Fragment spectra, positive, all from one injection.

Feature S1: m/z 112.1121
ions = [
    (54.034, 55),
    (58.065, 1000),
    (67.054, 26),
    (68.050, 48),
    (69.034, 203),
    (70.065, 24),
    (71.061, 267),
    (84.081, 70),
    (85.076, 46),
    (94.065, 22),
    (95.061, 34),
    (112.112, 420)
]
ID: The ion is C7H14N+. Retention 131 s.
Possible structures for C7H14N [M]+ (probability): 1,1-dimethyl-3,6-dihydro-2H-pyridin-1-ium, C[N+]1(C)CC=CCC1, p=0.41 | C=CC1CC[N+]1(C)C (in silico), p=0.03 | none of these, p=0.56
Fragment ions: 54.034: C3H4N+ (loss of C4H10) | 58.065: C3H8N+ (loss of C4H6) | 68.050: C4H6N+ (loss of C3H8) | 84.081: C5H10N+ (loss of C2H4) | 112.112: C7H14N+ (precursor)

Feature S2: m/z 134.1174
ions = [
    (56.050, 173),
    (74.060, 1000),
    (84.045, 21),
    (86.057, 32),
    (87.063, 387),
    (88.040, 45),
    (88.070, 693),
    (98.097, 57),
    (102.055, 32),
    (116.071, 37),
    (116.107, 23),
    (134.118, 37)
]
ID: C6H16NO2+; most likely C6H15NO2 as [M+H]+. No structure assigned. Retention 119 s.
Possible structures for C6H15NO2 [M+H]+ (probability): CC(C)NC(C)C(O)O (in silico), p=0.10 | Diisopropanolamine, CC(O)CNCC(C)O, p=0.09 | 4-(2-hydroxyethylamino)butan-2-ol, CC(O)CCNCCO, p=0.03 | none of these, p=0.78
Fragment ions: 56.050: C3H6N+ (loss of C3H10O2) | 74.060: C3H8NO+ (loss of C3H8O) | 98.097: C6H12N+ (loss of 2 H2O) | 134.118: C6H16NO2+ (precursor)

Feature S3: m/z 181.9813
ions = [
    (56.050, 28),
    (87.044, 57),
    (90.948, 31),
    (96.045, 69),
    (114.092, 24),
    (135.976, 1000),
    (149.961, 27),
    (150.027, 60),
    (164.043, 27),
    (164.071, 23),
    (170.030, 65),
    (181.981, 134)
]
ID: C4H9BrNO2+; most likely C4H8BrNO2 as [M+H]+. No structure assigned. Likely class: Carboxylic acids and derivatives. Retention 141 s.
Fragment ions: 87.044: C4H7O2+ (loss of H2BrN) | 135.976: C3H7BrN+ (loss of CH2O2) | 181.981: C4H9BrNO2+ (precursor)

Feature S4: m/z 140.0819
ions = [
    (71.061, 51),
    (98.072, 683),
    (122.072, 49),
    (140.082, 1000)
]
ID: C6H10N3O+; most likely C6H9N3O as [M+H]+. No structure assigned. Likely class: Organonitrogen compounds. Retention 151 s.
Possible structures (probability): N-(2-methyl-1H-imidazol-5-yl)acetamide, CC(=O)Nc1cnc(C)[nH]1 as [M+H]+, p=0.15 | N-(3-methyl-1H-imidazol-3-ium-5-yl)acetamide, CC(=O)Nc1c[n+](C)c[nH]1 as [M+H]+, p=0.14 | none of these, p=0.71
Fragment ions: 71.061: C3H7N2+ (loss of C3H3NO) | 98.072: C4H8N3+ (loss of C2H2O) | 122.072: C6H8N3+ (loss of H2O) | 140.082: C6H10N3O+ (precursor)

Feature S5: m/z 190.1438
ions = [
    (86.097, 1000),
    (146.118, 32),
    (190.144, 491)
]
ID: C9H20NO3+; most likely C9H19NO3 as [M+H]+. No structure assigned. Retention 145 s.
Fragment ions: 86.097: C5H12N+ | 190.144: C9H20NO3+ (precursor)

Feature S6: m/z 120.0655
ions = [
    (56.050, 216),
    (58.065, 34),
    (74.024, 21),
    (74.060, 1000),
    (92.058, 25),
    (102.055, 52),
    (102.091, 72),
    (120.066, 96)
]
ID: C4H10NO3+; most likely C4H9NO3 as [M+H]+. No structure assigned. Likely class: Carboxylic acids and derivatives. Retention 111 s.
Possible structures for C4H9NO3 [M+H]+ (probability): threonine, CC(O)C(N)C(=O)O, p=0.16 | none of these, p=0.84
Fragment ions: 56.050: C3H6N+ (loss of CH2O2 + H2O) | 74.060: C3H8NO+ (loss of CH2O2) | 102.055: C4H8NO2+ (loss of H2O) | 120.066: C4H10NO3+ (precursor)

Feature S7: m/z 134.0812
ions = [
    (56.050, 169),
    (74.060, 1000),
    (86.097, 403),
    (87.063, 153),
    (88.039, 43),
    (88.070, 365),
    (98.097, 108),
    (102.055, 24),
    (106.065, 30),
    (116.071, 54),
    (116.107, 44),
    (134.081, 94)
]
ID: C5H12NO3+; most likely C5H11NO3 as [M+H]+. No structure assigned. Likely class: Carboxylic acids and derivatives. Retention 135 s.
Possible structures for C5H11NO3 [M+H]+ (probability): methyl (2S,3S)-2-amino-3-hydroxybutanoate, COC(=O)C(N)C(C)O, p=0.14 | methyl (2S)-2-amino-4-hydroxybutanoate, COC(=O)C(N)CCO (in silico), p=0.03 | none of these, p=0.83
Fragment ions: 56.050: C3H6N+ (loss of C2H6O3) | 74.060: C3H8NO+ (loss of C2H4O2) | 88.039: C3H6NO2+ (loss of C2H6O) | 116.071: C5H10NO2+ (loss of H2O) | 134.081: C5H12NO3+ (precursor)

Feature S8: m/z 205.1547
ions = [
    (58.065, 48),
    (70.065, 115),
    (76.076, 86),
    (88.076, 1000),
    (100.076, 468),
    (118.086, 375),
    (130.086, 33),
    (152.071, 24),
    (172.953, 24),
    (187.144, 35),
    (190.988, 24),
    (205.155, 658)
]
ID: C9H21N2O3+; most likely C9H20N2O3 as [M+H]+. No structure assigned. Likely class: Carboxylic acids and derivatives. Retention 134 s.
Fragment ions: 58.065: C3H8N+ | 70.065: C4H8N+ | 76.076: C3H10NO+ | 88.076: C4H10NO+ | 100.076: C5H10NO+ | 118.086: C5H12NO2+ (loss of C4H9NO) | 205.155: C9H21N2O3+ (precursor)

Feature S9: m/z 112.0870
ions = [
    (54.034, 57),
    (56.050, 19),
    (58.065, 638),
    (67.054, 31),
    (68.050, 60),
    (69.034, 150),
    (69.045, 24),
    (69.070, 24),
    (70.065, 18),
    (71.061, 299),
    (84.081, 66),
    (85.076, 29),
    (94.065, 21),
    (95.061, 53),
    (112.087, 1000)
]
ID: The ion is C5H10N3+. Retention 129 s.
Fragment ions: 54.034: C3H4N+ (loss of C2H6N2) | 58.065: C3H8N+ (loss of C2H2N2) | 68.050: C4H6N+ (loss of CH4N2) | 71.061: C3H7N2+ (loss of C2H3N) | 85.076: C4H9N2+ (loss of HCN) | 95.061: C5H7N2+ (loss of NH3) | 112.087: C5H10N3+ (precursor)

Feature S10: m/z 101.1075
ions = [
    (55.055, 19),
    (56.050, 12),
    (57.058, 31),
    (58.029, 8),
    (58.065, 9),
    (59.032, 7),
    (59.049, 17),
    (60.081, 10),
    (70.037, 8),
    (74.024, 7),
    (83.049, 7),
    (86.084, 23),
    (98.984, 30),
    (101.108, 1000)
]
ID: The ion is C5H13N2+. Retention 119 s.
Fragment ions: 55.055: C4H7+ (loss of CH6N2) | 56.050: C3H6N+ (loss of C2H7N) | 58.065: C3H8N+ (loss of C2H5N) | 60.081: C3H10N+ (loss of C2H3N) | 101.108: C5H13N2+ (precursor)

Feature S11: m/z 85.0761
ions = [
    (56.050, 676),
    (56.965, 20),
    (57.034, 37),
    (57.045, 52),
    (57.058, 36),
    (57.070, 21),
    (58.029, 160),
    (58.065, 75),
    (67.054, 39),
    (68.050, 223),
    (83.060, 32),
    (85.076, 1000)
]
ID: C4H9N2+; most likely C4H8N2 as [M+H]+. No structure assigned. Retention 112 s.
Fragment ions: 56.050: C3H6N+ (loss of CH3N) | 57.045: C2H5N2+ (loss of C2H4) | 58.065: C3H8N+ (loss of HCN) | 68.050: C4H6N+ (loss of NH3) | 85.076: C4H9N2+ (precursor)

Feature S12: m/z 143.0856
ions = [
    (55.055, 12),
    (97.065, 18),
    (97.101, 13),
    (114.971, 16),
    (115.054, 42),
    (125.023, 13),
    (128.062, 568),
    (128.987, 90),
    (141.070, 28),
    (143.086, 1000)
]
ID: The ion is C11H11+. Retention 58 s.
Fragment ions: 115.054: C9H7+ (loss of C2H4) | 128.062: C10H8+• | 143.086: C11H11+ (precursor)

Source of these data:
Acquired on: Q Exactive HF
Preparation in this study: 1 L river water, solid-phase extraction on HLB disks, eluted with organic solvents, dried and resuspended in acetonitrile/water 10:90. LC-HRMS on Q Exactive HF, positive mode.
Setting: river, Luxembourg monitoring
Extract: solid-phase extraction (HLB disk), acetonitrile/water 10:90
Method: LC-HRMS Q Exactive HF, positive mode
Material: river surface water
Study: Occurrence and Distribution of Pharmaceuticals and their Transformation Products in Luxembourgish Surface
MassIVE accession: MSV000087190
